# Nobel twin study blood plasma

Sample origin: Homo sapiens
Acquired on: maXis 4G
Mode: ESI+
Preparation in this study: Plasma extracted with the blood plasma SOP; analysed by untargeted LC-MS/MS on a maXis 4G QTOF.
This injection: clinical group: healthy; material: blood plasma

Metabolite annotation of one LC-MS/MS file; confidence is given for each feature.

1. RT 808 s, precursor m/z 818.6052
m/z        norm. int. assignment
86.0966    6          C5H12N+
149.0461   14
151.0461   3
167.0411   3
184.0731   100        C5H15NO4P+
185.0867   3
191.0002   6
208.9981   3
225.0475   3
239.0956   12
265.0115   4
281.0481   5
283.0625   3
285.0079   6
299.0613   15
301.0587   9
315.1263   3
326.9640   3
327.9648   4
341.0098   7
344.9834   4
355.0782   28
356.0725   11
357.0650   10
358.0636   5
360.0232   3
373.0770   4
400.9802   3
402.9910   3
430.0941   6
501.1843   3
577.1345   3
653.3932   3
814.6862   5
815.6917   7
818.5991   12         precursor
Call: ether phosphatidylcholine; PC O-40:7; C48H84NO7P; [M+H]+.

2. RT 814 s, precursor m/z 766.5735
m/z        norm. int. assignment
86.0971    5          C5H12N+
121.0289   2
133.1107   2
149.0489   3
184.0750   100        C12H10NO+
185.0744   10
197.0117   3
211.0252   2
221.1129   2
225.9394   2
228.9972   3
241.0727   2
243.9445   3
263.1638   2
291.1177   2
327.0811   2
327.1430   2
397.2336   2
424.1893   2
455.0029   3
495.2982   2
694.0239   2
700.0074   2
722.0232   4
763.3245   3
764.5574   2
766.5791   26         precursor
Call: Ion formula C44H81NO7P+; adduct and structure open. Estimated probability 0.99.

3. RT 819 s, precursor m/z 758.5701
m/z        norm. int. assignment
125.0006   6          C2H6O4P+
184.0746   100
185.0776   6
758.5703   37         precursor
Call: PC 34:2, C42H80NO8P, [M+H]+; phosphatidylcholine by its class-specific fragments.

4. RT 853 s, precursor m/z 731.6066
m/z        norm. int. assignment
81.0626    2
105.0722   4
121.1010   3
125.0008   3
125.0906   4
175.0973   2
184.0743   100        C5H15NO4P+
185.0753   11
186.0823   9
226.1647   2
243.1735   3
267.1611   2
268.9744   2
271.0362   3
325.1324   3
337.2655   5
339.1428   4
360.2364   2
363.2440   2
441.2045   3
478.3236   3
614.4366   2
714.5822   2
729.4044   3
729.6409   3
Call: SM 36:1;O2, C41H83N2O6P, [M+H]+; sphingomyelin by its class-specific fragments.

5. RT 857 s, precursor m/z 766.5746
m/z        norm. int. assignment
86.0954    4
101.0713   5
122.1136   4
124.9949   4
131.0705   4
163.0987   5
166.0755   5
167.0370   5
174.0621   5
184.0748   100        C12H10NO+
184.1131   6          C13H14N+
190.9052   4
230.9872   5
271.1119   5          C20H15O+
284.8145   5
299.0742   4
326.7231   4
329.0276   4
329.1830   4
339.2924   4
353.1323   5
367.2040   4
374.8623   4
427.0555   5
427.2017   7
429.1998   6
445.2364   4          C22H38O7P+
483.4327   6
515.0129   4
516.1091   4
548.1209   4
588.0796   4
709.4948   4
722.0240   4
764.5658   4
766.5717   19         precursor
Call: ether phosphatidylcholine; PC O-36:5; C44H80NO7P; [M+H]+. Only the total of carbons and double bonds is known.

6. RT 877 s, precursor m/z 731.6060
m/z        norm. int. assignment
86.0963    2
125.0002   7          C2H6O4P+
184.0744   100
185.0774   12
337.2733   6          C21H37O3+
728.5521   4
731.6068   26         precursor
Call: Lipid: SM 36:1;O2 (C41H83N2O6P, [M+H]+).
